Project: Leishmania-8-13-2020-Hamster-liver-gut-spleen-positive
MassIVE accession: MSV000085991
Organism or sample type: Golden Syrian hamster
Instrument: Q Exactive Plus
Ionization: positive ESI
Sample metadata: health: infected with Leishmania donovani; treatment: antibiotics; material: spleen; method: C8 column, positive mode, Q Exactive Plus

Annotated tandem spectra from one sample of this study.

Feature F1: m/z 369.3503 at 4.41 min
55.0549 8 C4H7+
57.0706 7 C4H9+
67.0548 15 C5H7+
69.0705 13 C5H9+
71.0861 8 C5H11+
81.0704 33 C6H9+
83.0860 13 C6H11+
91.0546 7 C7H7+
93.0703 13 C7H9+
95.0859 36 C7H11+
97.1014 10 C7H13+
105.0701 17 C8H9+
107.0857 14 C8H11+
109.1014 28 C8H13+
111.1170 5 C8H15+
119.0858 12 C9H11+
121.1013 11 C9H13+
123.1169 10 C9H15+
133.1011 12 C10H13+
135.1168 22 C10H15+
147.1167 39 C11H15+
149.1326 11 C11H17+
161.1323 27 C12H17+
175.1481 12 C13H19+
189.1637 6 C14H21+
215.1793 6 C16H23+
243.2110 6 C18H27+
369.3510 100 C27H45+ precursor
Interpretation: Composition C27H45+; not identified further. Class: Steroids and steroid derivatives.

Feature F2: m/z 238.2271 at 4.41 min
70.0656 6 C4H8N+
72.0813 12 C4H10N+
96.0813 7 C6H10N+
98.0968 17 C6H12N+
100.0047 4
100.1122 25 C6H14N+
122.0965 8 C8H12N+
124.1126 9 C8H14N+
125.1077 19 C7H13N2+
139.1227 19 C8H15N2+ (loss of C6H13N)
150.1277 16 C10H16N+ (loss of C4H12N2)
153.1384 12 C9H17N2+ (loss of C5H11N)
167.1541 100 C10H19N2+ (loss of C4H9N)
179.0007 5
184.8640 4
196.1812 4 C11H22N3+ (loss of C3H6)
238.2278 52 C14H28N3+ precursor
Interpretation: Composition C14H28N3+; not identified further.

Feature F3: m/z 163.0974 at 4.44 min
54.0346 97 C3H4N+
68.0502 2
81.0452 78 C4H5N2+ (loss of C4H6N2)
82.0530 100
83.0610 2
95.0607 13 C5H7N2+ (loss of C3H4N2)
98.0715 4
105.0338 5
120.0557 2
122.0714 100 C6H8N3+ (loss of C2H3N)
123.0791 63 C6H9N3+•
136.0869 26 C7H10N3+ (loss of HCN)
140.0817 31
163.0977 82 C8H11N4+ precursor
Interpretation: Composition C8H11N4+; not identified further.

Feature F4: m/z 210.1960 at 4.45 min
70.0658 5 C4H8N+
72.0813 15 C4H10N+
96.0813 4
97.0764 13 C5H9N2+
98.0967 9 C6H12N+
100.1124 11 C6H14N+
111.0919 14 C6H11N2+ (loss of C6H13N)
139.1229 100 C8H15N2+ (loss of C4H9N)
167.1545 6 C10H19N2+ (loss of C2H5N)
210.1975 5 C12H24N3+ precursor
Interpretation: Composition C12H24N3+; not identified further.

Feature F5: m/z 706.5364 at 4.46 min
60.0815 6 C3H10N+
71.0734 2
86.0969 31 C5H12N+
98.9845 3
124.9999 21 C2H6O4P+
184.0733 100 C5H15NO4P+
185.0769 8
186.0775 2
Interpretation: Fragments are those of a phosphatidylcholine. Mass fits PC 30:0, C38H76NO8P, as [M+H]+.

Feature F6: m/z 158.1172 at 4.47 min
55.0550 3
56.0502 31 C3H6N+
57.0706 7 C4H9+
58.0658 4
59.0611 2
60.0453 2
69.0705 17 C5H9+ (loss of C3H7NO2)
70.0657 17 C4H8N+ (loss of C4H8O2)
71.0691 3
72.0814 20 C4H10N+ (loss of C4H6O2)
73.0846 3
84.0447 4
84.0812 4 C5H10N+ (loss of C3H6O2)
86.0969 59 C5H12N+ (loss of C3H4O2)
87.0558 15
98.0972 2
99.0558 3
100.0760 3
102.0553 23 C4H8NO2+ (loss of C4H8)
102.0917 20 C5H12NO+ (loss of C3H4O)
112.0760 13 C6H10NO+ (loss of C2H6O)
112.1123 100 C7H14N+ (loss of CH2O2)
113.0604 3
114.0914 37 C6H12NO+ (loss of C2H4O)
114.1111 6
130.1230 8 C7H16NO+ (loss of CO)
140.0707 3
158.1175 31 C8H16NO2+ precursor
Interpretation: C8H16NO2+; most likely C8H15NO2 as [M+H]+. No structure assigned.
Possible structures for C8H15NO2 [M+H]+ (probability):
  2-(ethenylamino)-4-methylpentanoic acid, C=CNC(CC(C)C)C(=O)O (0.13)
  2-methyl-4-(2-methylpropyl)-1,3-oxazolidin-5-one, CC(C)CC1NC(C)OC1=O (0.04)
  not listed (0.83)

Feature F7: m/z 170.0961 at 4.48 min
56.0502 1 C3H6N+
59.0611 3
62.9473 1
65.0392 1 C5H5+
68.0500 1
72.0813 1
81.0452 5
83.0607 3
84.0449 1
92.0499 14 C6H6N+ (loss of C6H6)
93.0576 21 C6H7N+•
97.0762 1
98.0716 6
110.0601 1
111.0553 1
114.0554 1
124.0771 1
124.0869 5
124.1124 1
125.0709 1
125.1154 2
126.0550 2
128.1438 1
142.0972 1
152.0710 1
153.0690 1
170.0963 100 C12H12N+ precursor
Interpretation: Composition C12H12N+; not identified further. Class: Benzene and substituted derivatives.

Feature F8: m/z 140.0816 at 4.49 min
57.0454 9 C2H5N2+ (loss of C4H5NO)
57.9355 2
58.0294 23 C2H4NO+ (loss of C4H6N2)
68.0501 3
71.0609 5 C3H7N2+ (loss of C3H3NO)
81.0452 3
98.0716 100 C4H8N3+ (loss of C2H2O)
99.0556 23 C4H7N2O+ (loss of C2H3N)
116.9720 6
122.0714 47 C6H8N3+ (loss of H2O)
140.0818 58 C6H10N3O+ precursor
Interpretation: Composition C6H10N3O+; not identified further. Class: Organonitrogen compounds.

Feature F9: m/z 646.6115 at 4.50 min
55.0548 5 C4H7+
56.0502 6 C3H6N+
67.0549 9 C5H7+
69.0705 4
79.0548 6 C6H7+
81.0579 3
81.0704 8 C6H9+
82.0655 29 C5H8N+
83.0858 4
93.0705 4 C7H9+
95.0860 4
96.0812 7 C6H10N+
109.1013 3
175.1678 3
184.0734 6
252.2681 9 C17H34N+
262.2529 41 C18H32N+
264.2680 100 C18H34N+
280.2628 4
282.2797 15 C18H36NO+
301.7595 3
358.0850 3
375.9537 3
482.3122 3
486.7289 3
545.0494 3
610.5942 5 C42H76NO+ (loss of 2 H2O)
628.5992 13
Interpretation: Fragments are those of a ceramide. Mass fits Cer 42:3;O2, C42H79NO3, as [M+H]+. Only the total of carbons and double bonds is known.

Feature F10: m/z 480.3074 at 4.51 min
55.0549 10 C4H7+
57.0343 7 C3H5O+
62.0609 6 C2H8NO+
67.0549 10 C5H7+
69.0706 11 C5H9+
70.0176 26
81.0705 11 C6H9+
83.0860 9 C6H11+
135.1166 8 C10H15+
138.1629 7
193.9708 7
212.2332 8
275.2698 6
337.2754 6 C21H37O3+
339.2894 100 C21H39O3+
Interpretation: lysophosphatidylethanolamine; LPE 18:1; C23H46NO7P; [M+H]+.

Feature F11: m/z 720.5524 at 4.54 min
59.0499 4
60.0815 6 C3H10N+
71.0735 3
86.0969 30 C5H12N+
98.9845 3
104.1073 2
124.9999 19 C2H6O4P+
184.0733 100 C5H15NO4P+
720.5551 3 C39H79NO8P+ precursor
Interpretation: Lipid: PC 31:0 (C39H78NO8P, [M+H]+).

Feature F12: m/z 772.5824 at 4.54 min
60.0815 5 C3H10N+
71.0735 3
86.0969 27 C5H12N+
98.9845 3
124.9999 19 C2H6O4P+
184.0733 100 C5H15NO4P+
Interpretation: Composition C43H83NO8P+; not identified further. Class: Glycerophospholipids.

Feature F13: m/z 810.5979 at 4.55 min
60.0815 5 C3H10N+
71.0735 3
86.0969 29 C5H12N+
98.9845 3
124.9999 18 C2H6O4P+
184.0733 100 C5H15NO4P+
810.5987 3 C46H85NO8P+ precursor
Interpretation: Fragments are those of a phosphatidylcholine. Mass fits PC 38:4, C46H84NO8P, as [M+H]+.

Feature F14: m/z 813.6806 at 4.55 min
60.0815 6 C3H10N+
71.0734 3
86.0969 28 C5H12N+
87.1003 2
98.9844 3
104.1072 3
124.9999 19 C2H6O4P+
184.0733 100 C5H15NO4P+
185.0768 8
186.0778 4
Interpretation: Level 3: SM 42:2;O2 | C47H93N2O6P | [M+H]+.

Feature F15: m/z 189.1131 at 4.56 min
66.0345 37 C4H4N+
68.0500 6 C4H6N+
72.0813 45 C4H10N+
84.0812 6 C5H10N+
86.0969 16
93.0708 4
106.9050 13
107.0606 83 C6H7N2+ (loss of C4H6N2)
108.0685 11 C6H8N2+•
118.0868 8
118.9498 5
119.9576 5
120.9650 9
121.9730 8
126.0913 6
143.1183 5
143.9804 6
147.9305 6
148.0869 100 C8H10N3+ (loss of C2H3N)
149.0952 5
189.1133 66 C10H13N4+ precursor
Interpretation: Composition C10H13N4+; not identified further.

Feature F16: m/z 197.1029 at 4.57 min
70.0658 10 C4H8N+
71.0498 5 C4H7O+
71.0610 5 C3H7N2+
72.0813 6 C4H10N+
84.0815 5 C5H10N+
95.0610 10 C5H7N2+
96.0560 13 C4H6N3+
98.0971 11 C6H12N+ (loss of C2HN3O2)
110.0718 14 C5H8N3+ (loss of C3H5NO2)
113.0824 100 C4H9N4+ (loss of C4H4O2)
137.0822 53 C6H9N4+ (loss of C2H4O2)
151.0391 7
151.0981 12 C7H11N4+ (loss of CH2O2)
155.0926 79 C6H11N4O+ (loss of C2H2O)
179.0928 73 C8H11N4O+ (loss of H2O)
197.1039 45 C8H13N4O2+ precursor
Interpretation: C8H13N4O2+; most likely C8H12N4O2 as [M+H]+. No structure assigned.

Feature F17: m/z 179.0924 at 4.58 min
56.0138 13 C2H2NO+
68.0501 8 C4H6N+
69.0453 4 C3H5N2+
83.0607 2
95.0607 23 C5H7N2+ (loss of C3H4N2O)
96.0560 7 C4H6N3+ (loss of C4H5NO)
97.0400 13 C4H5N2O+ (loss of C4H6N2)
110.0715 7 C5H8N3+ (loss of C3H3NO)
120.0557 7 C6H6N3+ (loss of C2H5NO)
122.0713 3
137.0822 100 C6H9N4+ (loss of C2H2O)
138.0662 5 C6H8N3O+ (loss of C2H3N)
161.0823 4
179.0928 33 C8H11N4O+ precursor
Interpretation: Composition C8H11N4O+; not identified further. Class: Azoles.

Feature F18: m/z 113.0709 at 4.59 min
54.0346 12 C3H4N+ (loss of C2H5NO)
70.0293 5 C3H4NO+ (loss of C2H5N)
83.0609 100 C4H7N2+ (loss of CH2O)
95.0606 3
96.0084 4
113.0712 6 C5H9N2O+ precursor
Interpretation: C5H9N2O+; most likely C5H8N2O as [M+H]+. No structure assigned.

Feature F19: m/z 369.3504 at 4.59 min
55.0549 9 C4H7+
57.0706 10 C4H9+
67.0548 21 C5H7+
69.0705 15 C5H9+
71.0861 8 C5H11+
79.0547 9 C6H7+
81.0704 37 C6H9+
83.0860 15 C6H11+
91.0546 9 C7H7+
93.0703 18 C7H9+
95.0859 41 C7H11+
97.1015 10 C7H13+
105.0701 18 C8H9+
107.0858 17 C8H11+
109.1014 33 C8H13+
119.0857 17 C9H11+
121.1012 13 C9H13+
123.1170 12 C9H15+
133.1013 15 C10H13+
135.1168 25 C10H15+
147.1167 44 C11H15+
149.1324 13 C11H17+
161.1323 36 C12H17+
175.1480 14 C13H19+
215.1792 7 C16H23+
243.2103 7 C18H27+
259.2420 7 C19H31+
369.3509 100 C27H45+ precursor
Interpretation: Composition C27H45+; not identified further.

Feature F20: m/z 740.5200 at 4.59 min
55.0549 11 C4H7+
57.0342 7 C3H5O+
57.0705 29 C4H9+
59.0498 29 C3H7O+
67.0548 28 C5H7+
69.0705 17 C5H9+
71.0860 23 C5H11+
79.0548 18 C6H7+
81.0703 31 C6H9+
83.0859 9 C6H11+
85.1018 8 C6H13+
91.0546 29 C7H7+
93.0702 19 C7H9+
95.0860 27 C7H11+
105.0702 12 C8H9+
107.0858 6 C8H11+
109.1012 13 C8H13+
117.0702 7 C9H9+
119.0857 8 C9H11+
120.9662 17
133.1013 7 C10H13+
164.0080 17
184.0730 7 C5H15NO4P+
313.2730 32 C19H37O3+
599.4095 7 C33H60O7P+
599.5020 100 C39H67O4+
697.4749 7
740.5261 7 C41H75NO8P+ precursor
Interpretation: Composition C41H75NO8P+; not identified further. Class: Glycerophospholipids.
